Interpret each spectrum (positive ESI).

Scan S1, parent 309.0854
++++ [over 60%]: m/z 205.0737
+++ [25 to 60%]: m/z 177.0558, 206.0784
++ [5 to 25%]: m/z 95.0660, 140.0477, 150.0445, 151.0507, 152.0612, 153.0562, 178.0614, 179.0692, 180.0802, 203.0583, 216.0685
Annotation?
Ion C17H13N2O4+, likely [M+H]+ of C17H12N2O4; structure open. (p = 0.91). Retention 1.6 min.
Candidates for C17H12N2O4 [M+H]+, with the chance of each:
Flazin, O=C(O)c1cc2c([nH]c3ccccc32)c(-c2ccc(CO)o2)n1: 0.36
O=C(O)C(=Cc1c[nH]c2ncccc12)c1ccc2c(c1)OCO2: 0.04
something else: 0.60
Assigned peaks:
140.0477 = C10H6N+
151.0507 = C7H7N2O2+
177.0558 = C10H9O3+
180.0802 = C13H10N+
205.0737 = C14H9N2+

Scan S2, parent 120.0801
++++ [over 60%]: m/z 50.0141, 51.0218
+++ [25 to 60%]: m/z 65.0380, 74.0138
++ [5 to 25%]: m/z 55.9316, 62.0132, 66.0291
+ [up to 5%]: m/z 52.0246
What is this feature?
Composition C8H10N+; not identified further. (p = 1.00). Retention 1.6 min.
Assigned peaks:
51.0218 = C4H3+
65.0380 = C5H5+

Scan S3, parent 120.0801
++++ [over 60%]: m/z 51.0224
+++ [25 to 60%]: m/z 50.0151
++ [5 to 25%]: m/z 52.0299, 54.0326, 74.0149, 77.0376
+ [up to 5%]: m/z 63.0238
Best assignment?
Composition C8H10N+; not identified further. (p = 1.00). Retention 1.7 min.
Assigned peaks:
51.0224 = C4H3+
54.0326 = C3H4N+
63.0238 = C5H3+
77.0376 = C6H5+

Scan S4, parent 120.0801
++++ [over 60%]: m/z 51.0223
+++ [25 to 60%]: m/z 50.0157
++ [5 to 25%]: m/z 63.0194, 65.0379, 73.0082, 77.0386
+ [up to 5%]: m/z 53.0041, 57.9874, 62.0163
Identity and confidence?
Composition C8H10N+; not identified further. (p = 0.99). Retention 1.7 min.
Assigned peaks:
51.0223 = C4H3+
65.0379 = C5H5+
77.0386 = C6H5+

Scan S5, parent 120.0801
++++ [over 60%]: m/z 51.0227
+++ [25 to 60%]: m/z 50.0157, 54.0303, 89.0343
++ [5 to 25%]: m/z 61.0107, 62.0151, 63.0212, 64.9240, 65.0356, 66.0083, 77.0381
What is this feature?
Composition C8H10N+; not identified further. (p = 1.00). Retention 1.7 min.
Assigned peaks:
51.0227 = C4H3+
63.0212 = C5H3+
77.0381 = C6H5+

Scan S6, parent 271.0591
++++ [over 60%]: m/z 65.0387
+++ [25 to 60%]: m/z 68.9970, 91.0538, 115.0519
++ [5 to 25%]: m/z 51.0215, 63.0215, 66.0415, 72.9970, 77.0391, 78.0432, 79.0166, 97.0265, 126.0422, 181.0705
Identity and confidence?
Composition C15H11O5+; not identified further. (p = 1.00). Retention 1.7 min.
Assigned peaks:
51.0215 = C4H3+
63.0215 = C5H3+
65.0387 = C5H5+
68.9970 = C3HO2+
77.0391 = C6H5+
79.0166 = C5H3O+
91.0538 = C7H7+
97.0265 = C5H5O2+

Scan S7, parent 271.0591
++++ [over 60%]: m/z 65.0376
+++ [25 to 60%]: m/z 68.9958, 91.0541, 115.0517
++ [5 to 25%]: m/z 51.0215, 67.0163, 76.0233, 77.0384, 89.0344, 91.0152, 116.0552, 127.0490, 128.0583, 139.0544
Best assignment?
Composition C15H11O5+; not identified further. (p = 1.00). Retention 1.7 min.
Assigned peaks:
51.0215 = C4H3+
65.0376 = C5H5+
67.0163 = C4H3O+
68.9958 = C3HO2+
77.0384 = C6H5+
91.0541 = C7H7+
139.0544 = C11H7+

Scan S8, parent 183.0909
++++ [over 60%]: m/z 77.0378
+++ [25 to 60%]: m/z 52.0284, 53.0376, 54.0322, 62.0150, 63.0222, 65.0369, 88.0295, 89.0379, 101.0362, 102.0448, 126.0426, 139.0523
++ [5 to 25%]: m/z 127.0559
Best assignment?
Ion C12H11N2+, likely [M+H]+ of C12H10N2; structure open. (p = 0.96). Retention 1.8 min.
Candidates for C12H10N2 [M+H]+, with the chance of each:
5,10-dihydrophenazine, c1ccc2c(c1)Nc1ccccc1N2: 0.07
9H-carbazol-3-amine, Nc1ccc2[nH]c3ccccc3c2c1: 0.05
something else: 0.88
Assigned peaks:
53.0376 = C4H5+
54.0322 = C3H4N+
63.0222 = C5H3+
65.0369 = C5H5+
77.0378 = C6H5+
89.0379 = C7H5+
139.0523 = C11H7+

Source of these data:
Organism: Antarctic bacteria
MS platform: Agilent QTOF
This injection: medium: IMA; treatment: lipopolysaccharide (LPS)
Data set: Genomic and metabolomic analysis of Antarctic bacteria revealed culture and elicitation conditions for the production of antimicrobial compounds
